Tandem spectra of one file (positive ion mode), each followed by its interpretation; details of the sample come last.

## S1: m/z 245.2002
119.085|41(C9H11+) 145.101|48(C11H13+) 147.115|38(C11H15+) 161.131|150(C12H17+)
175.146|114 189.138|261(C12H17N2+) 190.140|57 215.149|41
229.169|173(C15H21N2+) 230.174|92 245.201|1000(precursor)
Annotation: C16H24N2, seen as [M+H]+; assigned to Xylometazoline, Cc1cc(C(C)(C)C)cc(C)c1CC1=NCCN1. Likely class: Benzene and substituted derivatives. Retention 5.5 min.
Structure candidates for C16H24N2 [M+H]+, most likely first: 100% Xylometazoline, Cc1cc(C(C)(C)C)cc(C)c1CC1=NCCN1; 0% other

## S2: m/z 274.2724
134.118|124(C6H16NO2+) 184.206|39(C12H26N+) 186.221|121(C12H28N+) 256.253|39
274.272|1000(precursor)
Annotation: Ion C16H36NO2+, likely [M]+ of C16H36NO2; structure open. Retention 5.9 min.
Structure candidates for C16H36NO2 [M]+, most likely first: 19% decyl-[2-(2-hydroxyethoxy)ethyl]-dimethylazanium, CCCCCCCCCC[N+](C)(C)CCOCCO; 14% decyl-(2-hydroxy-3-methoxypropyl)-dimethylazanium, CCCCCCCCCC[N+](C)(C)CC(O)COC; 4% CCCCCCCCCC[N+](C)(C)CCC(O)CO (in silico); 63% other

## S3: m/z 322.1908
108.057|91(C5H6N3+) 109.064|37 121.052|52 122.059|40(C7H8NO+)
130.066|21 135.069|21 136.075|740(C8H10NO+) 137.079|88
144.080|76(C10H10N+) 145.088|221 150.091|72(C9H12NO+) 156.065|21
158.095|35 159.103|80 160.112|1000(C11H14N+) 161.115|117
169.075|19 171.092|92(C11H11N2+) 185.105|29 307.163|33
322.190|80(precursor)
Annotation: Composition C20H24N3O+; not identified further. Retention 6.0 min.

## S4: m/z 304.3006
91.055|311(C7H7+) 92.058|35 212.237|1000(C14H30N+) 213.239|144
214.243|10 304.299|736(precursor)
Annotation: [M]+ of C21H38N: Benzododecinium, CCCCCCCCCCCC[N+](C)(C)Cc1ccccc1, or an isomer much like it. Likely class: Benzene and substituted derivatives. Retention 7.7 min.
Structure candidates for C21H38N [M]+, most likely first: 97% Benzododecinium, CCCCCCCCCCCC[N+](C)(C)Cc1ccccc1; 3% other

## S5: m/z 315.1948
107.086|47(C8H11+) 117.069|32(C9H9+) 129.068|64(C10H9+) 131.086|47(C10H11+)
145.064|93(C10H9O+) 147.079|100(C10H11O+) 157.064|102(C11H9O+) 171.079|188(C12H11O+)
171.119|61 172.084|34 173.095|40(C12H13O+) 187.111|1000(C13H15O+)
188.115|131 194.109|42 199.109|170(C14H15O+) 201.126|28(C14H17O+)
209.134|97(C16H17+) 213.126|205(C15H17O+) 227.141|89(C16H19O+) 228.140|28
251.179|44(C19H23+) 269.188|39(C19H25O+) 282.278|45 315.193|145(precursor)
Annotation: 1,4a-dimethyl-9-oxo-7-propan-2-yl-3,4,10,10a-tetrahydro-2H-phenanthrene-1-carboxylic acid, C20H26O3, [M+H]+, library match (level 2). SMILES CC(C)c1ccc2c(c1)C(=O)CC1C(C)(C(=O)O)CCCC21C Isomers are not excluded. (Lipids and lipid-like molecules / Prenol lipids). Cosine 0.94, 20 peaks. Retention 7.8 min.

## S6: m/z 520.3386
104.106|157(C5H14NO+) 125.000|76(C2H6O4P+) 184.072|1000(C5H15NO4P+) 185.074|89
258.112|43 337.272|30 502.327|66(C26H49NO6P+) 520.338|152(precursor)
Annotation: Fragments are those of a lysophosphatidylcholine. Mass fits LPC 18:2, C26H50NO7P, as [M+H]+. Retention 7.8 min.

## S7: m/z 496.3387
98.983|14 104.107|189(C5H14NO+) 105.110|24 125.000|94(C2H6O4P+)
166.060|16 184.073|1000(C5H15NO4P+) 185.076|99 236.147|28
258.113|29 313.271|59(C19H37O3+) 419.254|16 478.329|47(C24H49NO6P+)
479.325|13 496.338|109(precursor)
Annotation: LPC 16:0, C24H50NO7P, [M+H]+; lysophosphatidylcholine by its class-specific fragments. Retention 8.1 min.

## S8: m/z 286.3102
268.298|353(C18H38N+) 269.301|47 284.330|81 286.309|1000(precursor)
Annotation: Ion C18H40NO+, likely [M+H]+ of C18H39NO; structure open. Retention 8.2 min.
Structure candidates for C18H39NO [M+H]+, most likely first: 26% 1-(pentadecylamino)propan-2-ol, CCCCCCCCCCCCCCCNCC(C)O; 74% other

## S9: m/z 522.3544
104.107|172(C5H14NO+) 124.999|75(C2H6O4P+) 184.073|1000(C5H15NO4P+) 185.076|95
258.112|37 339.287|96(C21H39O3+) 504.348|48(C26H51NO6P+) 522.354|161(precursor)
Annotation: lysophosphatidylcholine; LPC 18:1; C26H52NO7P; [M+H]+. Retention 8.3 min.

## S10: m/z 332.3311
91.055|214(C7H7+) 92.057|23 240.268|1000(C16H34N+) 241.270|142
242.275|17 314.210|12 332.330|981(precursor)
Annotation: [M]+ of C23H42N: Benzyl-dimethyl-tetradecylammonium, CCCCCCCCCCCCCC[N+](C)(C)Cc1ccccc1, or an isomer much like it. Likely class: Benzene and substituted derivatives. Retention 8.3 min.
Structure candidates for C23H42N [M]+, most likely first: 97% Benzyl-dimethyl-tetradecylammonium, CCCCCCCCCCCCCC[N+](C)(C)Cc1ccccc1; 3% other

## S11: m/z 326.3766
184.206|38(C12H26N+) 186.220|330(C12H28N+) 187.224|42 326.376|1000(precursor)
Annotation: [M]+ of C22H48N: Didecyl-dimethylammonium, CCCCCCCCCC[N+](C)(C)CCCCCCCCCC, or an isomer much like it. Likely class: Organonitrogen compounds. Retention 8.7 min.
Structure candidates for C22H48N [M]+, most likely first: 96% Didecyl-dimethylammonium, CCCCCCCCCC[N+](C)(C)CCCCCCCCCC; 4% other

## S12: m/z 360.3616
91.055|182(C7H7+) 268.299|992(C18H38N+) 269.302|223 270.307|28
310.343|33 340.359|89 360.361|1000(precursor)
Annotation: [M]+ of C25H46N: Cetalkonium, CCCCCCCCCCCCCCCC[N+](C)(C)Cc1ccccc1, or an isomer much like it. Likely class: Benzene and substituted derivatives. Retention 8.9 min.
Structure candidates for C25H46N [M]+, most likely first: 96% Cetalkonium, CCCCCCCCCCCCCCCC[N+](C)(C)Cc1ccccc1; 4% other

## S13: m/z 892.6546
113.134|81(C8H17+) 117.089|118(C6H13O2+) 127.144|139 131.070|86(C6H11O3+)
133.085|1000(C6H13O3+) 134.088|156 155.177|115 161.116|104(C8H17O3+)
175.097|98(C8H15O4+) 177.112|721 178.114|93 197.226|234(C14H29+)
221.135|121 222.140|78 241.256|85 265.163|121(C12H25O6+)
285.273|220 309.189|133(C14H29O7+) 329.301|228(C20H41O3+) 353.215|89
679.413|92(C30H63O16+) 875.618|268 876.631|137(C43H90NO16+) 892.653|739(precursor)
Annotation: Ion C44H94NO16+, likely [M+NH4]+ of C44H90O16; structure open. Likely class: Organooxygen compounds. Retention 9.6 min.

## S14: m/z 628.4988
111.116|27 113.131|24 117.090|45(C6H13O2+) 127.148|27
131.071|33 133.086|1000(C6H13O3+) 134.090|60 135.098|27
141.163|58(C10H21+) 155.177|40 175.094|107 177.111|576
178.113|63 195.123|27 197.226|197(C14H29+) 221.137|138(C10H21O5+)
222.142|44 239.145|30 241.249|63 242.254|25
265.165|60(C12H25O6+) 283.177|42(C12H27O7+) 285.277|119(C18H37O2+) 286.281|23
309.192|34 327.198|51 329.304|73(C20H41O3+) 330.312|24
353.214|29 371.227|81(C16H35O9+) 415.255|239(C18H39O10+) 416.252|59(C17H38NO10+)
435.374|26 611.468|249(C32H67O10+) 612.475|82 628.494|133(precursor)
Annotation: Ion C32H70NO10+, likely [M+NH4]+ of C32H66O10; structure open. Likely class: Organooxygen compounds. Retention 9.8 min.
Structure candidates for C32H66O10 [M+NH4]+, most likely first: 49% CCCCCCCCCCCCCCOCCOCCOCCOCCOCCOCCOCCOCCOCCO; 51% other

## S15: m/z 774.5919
97.100|51(C7H13+) 113.134|52(C8H17+) 117.090|135(C6H13O2+) 125.132|42(C9H17+)
127.147|52(C9H19+) 131.069|81(C6H11O3+) 133.085|1000(C6H13O3+) 134.087|83
135.102|69(C6H15O3+) 141.164|72(C10H21+) 155.181|80 161.117|55(C8H17O3+)
175.096|107(C8H15O4+) 177.110|850 178.114|94 184.071|36
211.241|146(C15H31+) 219.121|50(C10H19O5+) 221.138|212(C10H21O5+) 223.150|45(C17H19+)
255.265|88 265.162|107(C12H25O6+) 266.167|39 299.293|239(C19H39O2+)
309.189|100(C14H29O7+) 343.318|125(C21H43O3+) 353.215|57 397.241|52
547.325|96 548.340|57 669.510|40(C35H73O11+) 677.482|156
678.481|59 757.563|288(C39H81O13+) 758.565|106 774.592|399(precursor)
Annotation: Ion C39H84NO13+, likely [M+NH4]+ of C39H80O13; structure open. Likely class: Organooxygen compounds. Retention 10.1 min.
Structure candidates for C39H80O13 [M+NH4]+, most likely first: 43% CCCCCCCCCCCCCCCOCCOCCOCCOCCOCCOCCOCCOCCOCCOCCOCCOCCO; 57% other

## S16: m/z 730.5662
89.061|77(C4H9O2+) 117.089|106 125.135|83 127.148|67(C9H19+)
133.086|1000(C6H13O3+) 134.087|116 155.178|76(C11H23+) 161.115|74
175.096|135(C8H15O4+) 177.111|908 178.112|109 179.123|52
211.242|153(C15H31+) 221.138|167(C10H21O5+) 255.265|75 265.164|90(C12H25O6+)
299.295|128(C19H39O2+) 343.317|121(C21H43O3+) 353.212|54(C23H29O3+) 371.226|65
459.282|66(C20H43O11+) 503.299|187 504.311|107 633.453|183
634.456|70 694.940|75 713.542|354(C37H77O12+) 714.544|120
715.557|68 730.567|479(precursor)
Annotation: Ion C37H80NO12+, likely [M+NH4]+ of C37H76O12; structure open. Likely class: Organooxygen compounds. Retention 10.1 min.
Structure candidates for C37H76O12 [M+NH4]+, most likely first: 44% CCCCCCCCCCCCCCCOCCOCCOCCOCCOCCOCCOCCOCCOCCOCCOCCO; 56% other

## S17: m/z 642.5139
117.092|81(C6H13O2+) 127.145|46 131.071|64(C6H11O3+) 133.085|1000(C6H13O3+)
134.087|149 141.163|74(C10H21+) 155.178|84(C11H23+) 161.117|57(C8H17O3+)
169.192|75 175.094|39 177.111|900 178.115|71
211.239|183 221.137|271(C10H21O5+) 239.147|47(C10H23O6+) 255.271|71
265.166|96(C12H25O6+) 283.173|68(C12H27O7+) 299.291|176(C19H39O2+) 309.191|107(C14H29O7+)
327.197|68 343.319|144(C21H43O3+) 353.209|48 371.224|76(C16H35O9+)
415.250|339(C18H39O10+) 445.279|44 625.487|258(C33H69O10+) 626.487|140(C32H68NO10+)
642.515|215(precursor)
Annotation: Ion C33H72NO10+, likely [M+NH4]+ of C33H68O10; structure open. Likely class: Organooxygen compounds. Retention 10.2 min.
Structure candidates for C33H68O10 [M+NH4]+, most likely first: 45% CCCCCCCCCCCCCCCOCCOCCOCCOCCOCCOCCOCCOCCOCCO; 55% other

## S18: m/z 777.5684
133.086|11(C6H13O3+) 775.545|8 777.568|1000(precursor)
Annotation: Ion C40H82NaO12+, likely [M+Na]+ of C40H82O12; structure open. Likely class: Organooxygen compounds. Another ion of the same compound would help confirm this. Retention 11.4 min.

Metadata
Study organism: Homo sapiens
MS platform: maXis
Preparation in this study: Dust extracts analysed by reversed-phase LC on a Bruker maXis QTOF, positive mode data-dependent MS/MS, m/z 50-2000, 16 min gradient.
Health: asthma
Material: child mattress dust
Dataset: Mattress Dust
Keywords: asthma
